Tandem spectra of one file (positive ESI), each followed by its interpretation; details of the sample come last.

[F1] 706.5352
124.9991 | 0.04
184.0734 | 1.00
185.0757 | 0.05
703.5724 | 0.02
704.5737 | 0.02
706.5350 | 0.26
[M+H]+ of PC 30:0, C38H76NO8P (rule-based lipid annotation). Elutes at 16.4 min.

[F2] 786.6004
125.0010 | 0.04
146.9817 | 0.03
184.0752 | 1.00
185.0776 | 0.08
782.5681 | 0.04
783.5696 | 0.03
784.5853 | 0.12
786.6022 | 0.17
Composition C44H85NO8P+; not identified further. Confidence 1.00. Elutes at 16.6 min.

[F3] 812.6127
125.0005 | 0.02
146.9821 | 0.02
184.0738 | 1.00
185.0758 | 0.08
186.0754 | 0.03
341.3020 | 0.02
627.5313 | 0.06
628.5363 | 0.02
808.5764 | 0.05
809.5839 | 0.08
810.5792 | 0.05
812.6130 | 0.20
Likely formula C46H86NO8P ([M+H]+, ion C46H87NO8P+). Confidence 0.96. Elutes at 16.6 min.
Peaks:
- 627.5313: C41H71O4+
- 812.6130: C46H87NO8P+ precursor

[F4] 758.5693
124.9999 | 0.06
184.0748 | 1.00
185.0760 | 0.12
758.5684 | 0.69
[M+H]+ of PC 34:2, C42H80NO8P (rule-based lipid annotation). Elutes at 16.8 min.

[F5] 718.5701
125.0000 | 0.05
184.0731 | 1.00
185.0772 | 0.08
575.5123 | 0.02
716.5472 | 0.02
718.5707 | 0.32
Lipid: PC O-32:1 (C40H80NO7P, [M+H]+). Sum composition; the individual chains are not resolved. Elutes at 16.8 min.

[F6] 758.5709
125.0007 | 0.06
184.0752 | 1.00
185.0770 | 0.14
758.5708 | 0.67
[M+H]+ of PC 34:2, C42H80NO8P (rule-based lipid annotation). Sum composition; the individual chains are not resolved. Elutes at 16.8 min.

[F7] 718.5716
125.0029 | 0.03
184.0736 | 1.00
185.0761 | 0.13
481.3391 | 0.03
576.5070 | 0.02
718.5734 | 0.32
[M+H]+ of PC O-32:1, C40H80NO7P (rule-based lipid annotation). Elutes at 16.8 min.

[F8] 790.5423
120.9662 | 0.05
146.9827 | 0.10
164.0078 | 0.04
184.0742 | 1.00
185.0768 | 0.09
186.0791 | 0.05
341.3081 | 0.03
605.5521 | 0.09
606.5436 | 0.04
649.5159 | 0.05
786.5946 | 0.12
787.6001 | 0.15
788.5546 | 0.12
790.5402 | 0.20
Best ion formula, uncertain: C45H77NO8P+. Elutes at 16.8 min.
Peaks:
- 605.5521: C39H73O4+
- 790.5402: C45H77NO8P+ precursor

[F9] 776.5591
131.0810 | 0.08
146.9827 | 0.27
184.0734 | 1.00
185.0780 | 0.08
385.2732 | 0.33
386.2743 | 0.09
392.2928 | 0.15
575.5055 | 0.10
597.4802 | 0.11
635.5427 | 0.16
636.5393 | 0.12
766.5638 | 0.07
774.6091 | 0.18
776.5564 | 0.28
Composition C45H79NO7P+; not identified further. Class: Glycerophospholipids. Confidence 0.94. Elutes at 16.8 min.
Peaks:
- 575.5055: C37H67O4+
- 635.5427: C43H71O3+
- 776.5564: C45H79NO7P+ precursor

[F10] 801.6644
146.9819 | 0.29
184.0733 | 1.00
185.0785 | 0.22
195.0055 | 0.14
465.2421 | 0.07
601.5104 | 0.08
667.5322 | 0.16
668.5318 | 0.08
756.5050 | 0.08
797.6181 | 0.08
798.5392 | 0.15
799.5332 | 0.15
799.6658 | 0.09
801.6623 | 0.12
No annotation. Elutes at 16.9 min.

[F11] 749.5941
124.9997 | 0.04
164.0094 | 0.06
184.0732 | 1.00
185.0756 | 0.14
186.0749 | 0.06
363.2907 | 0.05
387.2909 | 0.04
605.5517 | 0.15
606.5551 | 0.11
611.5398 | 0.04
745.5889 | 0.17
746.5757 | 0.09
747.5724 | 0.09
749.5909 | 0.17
No annotation. Elutes at 16.9 min.

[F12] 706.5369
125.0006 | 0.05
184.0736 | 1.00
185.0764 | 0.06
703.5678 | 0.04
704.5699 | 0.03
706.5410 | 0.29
Fragments are those of a phosphatidylcholine. Mass fits PC 30:0, C38H76NO8P, as [M+H]+. Elutes at 16.9 min.

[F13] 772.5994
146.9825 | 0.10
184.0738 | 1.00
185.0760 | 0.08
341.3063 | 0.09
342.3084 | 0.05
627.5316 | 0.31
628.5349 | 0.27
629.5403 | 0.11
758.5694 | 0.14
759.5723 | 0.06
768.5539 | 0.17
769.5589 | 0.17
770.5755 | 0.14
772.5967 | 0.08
No confident match or formula. Elutes at 17.0 min.

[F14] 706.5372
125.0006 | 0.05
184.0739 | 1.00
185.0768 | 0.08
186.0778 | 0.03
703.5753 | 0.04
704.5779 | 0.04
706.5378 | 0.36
[M+H]+ of PC 30:0, C38H76NO8P (rule-based lipid annotation). Sum composition; the individual chains are not resolved. Elutes at 17.0 min.

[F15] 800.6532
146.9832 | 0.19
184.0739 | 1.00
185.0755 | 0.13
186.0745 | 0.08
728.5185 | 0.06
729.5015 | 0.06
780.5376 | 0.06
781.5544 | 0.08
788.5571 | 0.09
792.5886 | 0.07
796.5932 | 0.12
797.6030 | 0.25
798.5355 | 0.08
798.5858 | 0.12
Unknown. Elutes at 17.0 min.

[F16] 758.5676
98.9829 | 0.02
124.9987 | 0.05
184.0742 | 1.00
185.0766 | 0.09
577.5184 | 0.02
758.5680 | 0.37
PC 34:2, C42H80NO8P, [M+H]+; phosphatidylcholine by its class-specific fragments. Elutes at 17.3 min.

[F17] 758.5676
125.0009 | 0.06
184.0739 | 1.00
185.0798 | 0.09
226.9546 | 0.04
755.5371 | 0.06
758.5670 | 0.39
PC 34:2, C42H80NO8P, [M+H]+; phosphatidylcholine by its class-specific fragments. Elutes at 17.3 min.

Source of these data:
Organism: Homo sapiens
MS platform: maXis
Clinical group: cystic fibrosis
Extract: ethyl acetate:methanol:water 2:2:1
Material: lung tissue
Dataset: Cystic Fibrosis Human lung tissue
